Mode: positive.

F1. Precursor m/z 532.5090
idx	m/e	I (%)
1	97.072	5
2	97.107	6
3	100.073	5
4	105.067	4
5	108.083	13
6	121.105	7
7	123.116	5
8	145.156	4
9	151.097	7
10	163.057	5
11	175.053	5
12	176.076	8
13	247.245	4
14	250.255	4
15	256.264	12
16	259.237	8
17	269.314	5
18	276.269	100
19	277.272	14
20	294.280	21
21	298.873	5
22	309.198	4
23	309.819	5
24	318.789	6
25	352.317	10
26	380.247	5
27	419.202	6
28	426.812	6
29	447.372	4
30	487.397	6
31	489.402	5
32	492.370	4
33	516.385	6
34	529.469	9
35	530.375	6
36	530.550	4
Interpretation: Composition C35H66NO2+; not identified further. (p = 0.98). Observed at 9.7 min.
Peak formulas, by exact mass: 247.245 C18H31+; 250.255 C17H32N+; 256.264 C16H34NO+; 276.269 C19H34N+; 294.280 C19H36NO+

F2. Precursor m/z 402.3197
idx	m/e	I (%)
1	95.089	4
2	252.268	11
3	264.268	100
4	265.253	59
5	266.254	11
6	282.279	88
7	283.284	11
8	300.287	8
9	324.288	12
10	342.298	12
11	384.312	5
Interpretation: Likely formula C22H43NO5 ([M+H]+, ion C22H44NO5+). (p = 0.99). Observed at 6.6 min.
Peak formulas, by exact mass: 252.268 C17H34N+; 264.268 C18H34N+; 265.253 C18H33O+; 282.279 C18H36NO+; 384.312 C22H42NO4+
Possible structures for C22H43NO5 [M+H]+ (probability): CCCCCCCCCCCCCCC(OC(C)=O)C(O)C(CO)NC(C)=O (18%); CCCCCCCCCCCCCCC(O)C(OC(C)=O)C(CO)NC(C)=O (8%); CCCCCCCCCCCCCCC(OC(C)=O)C(OC(C)=O)C(N)CO (4%); CCCCCCCCCCCCCCC(O)C(O)C(CO)N(C(C)=O)C(C)=O (4%); not listed (66%)

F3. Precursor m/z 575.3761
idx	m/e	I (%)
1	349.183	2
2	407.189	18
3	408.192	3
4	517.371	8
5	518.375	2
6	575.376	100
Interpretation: Likely formula C28H56O10 ([M+Na]+, ion C28H56NaO10+). Class: Carboxylic acids and derivatives. (p = 0.99). Observed at 6.4 min.
Peak formulas, by exact mass: 349.183 C14H30NaO8+; 407.189 C16H32NaO10+; 517.371 C26H54NaO8+; 575.376 precursor
Possible structures for C28H56O10 [M+Na]+ (probability): CCCCCCCCCCCCOCCOCCOCCOCCOCCOCCOCCOCC(=O)O (45%); CCCCCCCCCCCCOC(=O)COCCOCCOCCOCCOCCOCCOCCO (in silico) (5%); not listed (50%)

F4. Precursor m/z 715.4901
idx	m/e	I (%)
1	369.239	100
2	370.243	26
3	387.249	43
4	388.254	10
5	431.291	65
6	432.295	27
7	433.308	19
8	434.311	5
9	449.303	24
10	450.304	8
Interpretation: Composition C44H68NaO6+; not identified further. Another ion of the same compound would help confirm this. (p = 0.97). Observed at 7.8 min.
Peak formulas, by exact mass: 369.239 C22H34NaO3+; 431.291 C28H40NaO2+; 433.308 C28H42NaO2+; 449.303 C28H42NaO3+

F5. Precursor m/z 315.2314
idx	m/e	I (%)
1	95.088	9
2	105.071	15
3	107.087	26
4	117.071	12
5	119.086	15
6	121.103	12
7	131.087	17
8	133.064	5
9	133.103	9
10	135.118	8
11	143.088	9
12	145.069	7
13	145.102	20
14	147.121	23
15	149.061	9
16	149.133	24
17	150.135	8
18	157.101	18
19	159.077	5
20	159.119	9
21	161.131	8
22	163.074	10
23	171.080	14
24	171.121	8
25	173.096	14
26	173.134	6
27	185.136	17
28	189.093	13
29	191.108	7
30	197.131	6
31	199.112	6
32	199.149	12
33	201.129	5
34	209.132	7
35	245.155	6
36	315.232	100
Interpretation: Composition C21H31O2+; not identified further. (p = 1.00). Observed at 7.3 min.
Peak formulas, by exact mass: 105.071 C8H9+; 107.087 C8H11+; 117.071 C9H9+; 119.086 C9H11+; 131.087 C10H11+; 135.118 C10H15+; 145.102 C11H13+; 149.061 C9H9O2+; 149.133 C11H17+; 157.101 C12H13+; 173.096 C12H13O+; 173.134 C13H17+; 189.093 C12H13O2+; 191.108 C12H15O2+; 199.112 C14H15O+; 199.149 C15H19+; 201.129 C14H17O+; 245.155 C16H21O2+; 315.232 precursor

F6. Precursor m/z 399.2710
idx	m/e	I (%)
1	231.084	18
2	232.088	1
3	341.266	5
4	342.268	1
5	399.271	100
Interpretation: Likely formula C20H40O6 ([M+Na]+, ion C20H40NaO6+). (p = 0.92). Observed at 6.5 min.
Peak formulas, by exact mass: 231.084 C8H16NaO6+; 341.266 C18H38NaO4+; 399.271 precursor
Possible structures for C20H40O6 [M+Na]+ (probability): 2-[2-[2-(2-dodecoxyethoxy)ethoxy]ethoxy]acetic acid, CCCCCCCCCCCCOCCOCCOCCOCC(=O)O (12%); not listed (88%)

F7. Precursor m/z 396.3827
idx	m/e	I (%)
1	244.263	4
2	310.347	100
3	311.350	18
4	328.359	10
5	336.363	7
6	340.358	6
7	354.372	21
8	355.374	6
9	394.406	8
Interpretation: Best ion formula, uncertain: C25H50NO2+. (p = 0.64). Observed at 9.7 min.
Peak formulas, by exact mass: 244.263 C15H34NO+; 310.347 C21H44N+; 328.359 C21H46NO+; 336.363 C23H46N+; 340.358 C22H46NO+; 354.372 C23H48NO+

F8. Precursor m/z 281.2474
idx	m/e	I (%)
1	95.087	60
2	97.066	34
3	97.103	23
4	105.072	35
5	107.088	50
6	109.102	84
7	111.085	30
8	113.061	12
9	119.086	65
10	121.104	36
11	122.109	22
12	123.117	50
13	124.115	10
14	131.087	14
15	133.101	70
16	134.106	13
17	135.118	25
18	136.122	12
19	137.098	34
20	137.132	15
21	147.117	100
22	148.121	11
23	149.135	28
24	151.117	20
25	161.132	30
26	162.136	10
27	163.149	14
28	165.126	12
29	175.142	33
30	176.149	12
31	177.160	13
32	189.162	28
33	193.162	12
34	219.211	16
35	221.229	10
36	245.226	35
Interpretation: Composition C18H33O2+; not identified further. (p = 1.00). Observed at 7.4 min.
Peak formulas, by exact mass: 95.087 C7H11+; 97.066 C6H9O+; 109.102 C8H13+; 119.086 C9H11+; 123.117 C9H15+; 131.087 C10H11+; 133.101 C10H13+; 135.118 C10H15+; 137.098 C9H13O+; 147.117 C11H15+; 163.149 C12H19+; 219.211 C16H27+; 245.226 C18H29+

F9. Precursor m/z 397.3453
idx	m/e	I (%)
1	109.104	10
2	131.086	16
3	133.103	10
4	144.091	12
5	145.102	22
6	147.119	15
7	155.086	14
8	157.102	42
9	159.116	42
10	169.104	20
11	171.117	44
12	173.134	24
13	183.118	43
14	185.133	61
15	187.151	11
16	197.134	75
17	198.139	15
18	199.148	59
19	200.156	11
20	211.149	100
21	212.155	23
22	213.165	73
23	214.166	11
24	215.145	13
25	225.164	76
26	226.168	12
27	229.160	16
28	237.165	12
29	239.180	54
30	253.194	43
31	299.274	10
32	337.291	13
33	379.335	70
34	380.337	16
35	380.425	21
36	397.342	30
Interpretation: Composition C28H45O+; not identified further. (p = 1.00). Observed at 8.3 min.
Peak formulas, by exact mass: 131.086 C10H11+; 145.102 C11H13+; 155.086 C12H11+; 157.102 C12H13+; 171.117 C13H15+; 173.134 C13H17+; 183.118 C14H15+; 185.133 C14H17+; 197.134 C15H17+; 199.148 C15H19+; 200.156 C15H20+•; 211.149 C16H19+; 213.165 C16H21+; 215.145 C15H19O+; 225.164 C17H21+; 229.160 C16H21O+; 239.180 C18H23+; 253.194 C19H25+; 299.274 C22H35+; 337.291 C25H37+; 379.335 C28H43+

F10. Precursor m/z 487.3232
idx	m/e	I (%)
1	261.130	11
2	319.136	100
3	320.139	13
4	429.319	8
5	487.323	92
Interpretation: Likely formula C24H48O8 ([M+Na]+, ion C24H48NaO8+). (p = 0.99). Observed at 6.5 min.
Peak formulas, by exact mass: 261.130 C10H22NaO6+; 319.136 C12H24NaO8+; 429.319 C22H46NaO6+; 487.323 precursor
Possible structures for C24H48O8 [M+Na]+ (probability): 3,6,9,12,15,18-Hexaoxatriacontanoic acid, CCCCCCCCCCCCOCCOCCOCCOCCOCCOCC(=O)O (12%); CCCCCCCCCCCCOC(=O)COCCOCCOCCOCCOCCO (in silico) (5%); not listed (83%)

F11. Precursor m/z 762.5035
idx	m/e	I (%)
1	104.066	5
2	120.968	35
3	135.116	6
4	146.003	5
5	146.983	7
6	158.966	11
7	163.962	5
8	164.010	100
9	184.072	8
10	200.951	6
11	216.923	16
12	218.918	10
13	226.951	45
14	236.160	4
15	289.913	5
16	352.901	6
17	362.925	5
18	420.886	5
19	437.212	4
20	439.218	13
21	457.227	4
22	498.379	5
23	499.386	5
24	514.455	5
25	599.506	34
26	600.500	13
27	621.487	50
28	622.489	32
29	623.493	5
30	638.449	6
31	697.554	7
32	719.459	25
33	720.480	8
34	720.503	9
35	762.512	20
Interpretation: Composition C41H74NNaO8P+; not identified further. Class: Glycerophospholipids. (p = 0.95). Observed at 12.2 min.
Peak formulas, by exact mass: 135.116 C10H15+; 146.983 C2H5NaO4P+; 164.010 C2H8NNaO4P+; 437.212 C23H34O6P+; 621.487 C39H66NaO4+; 622.489 C40H64NO4+; 720.503 C41H71NO7P+; 762.512 precursor

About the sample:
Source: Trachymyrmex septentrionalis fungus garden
Instrument: maXis
Study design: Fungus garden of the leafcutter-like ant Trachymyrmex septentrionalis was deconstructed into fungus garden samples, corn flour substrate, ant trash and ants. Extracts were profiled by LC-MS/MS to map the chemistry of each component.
Material: ant trash material
Method: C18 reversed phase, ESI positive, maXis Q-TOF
Extract: dichloromethane:methanol 2:1
Data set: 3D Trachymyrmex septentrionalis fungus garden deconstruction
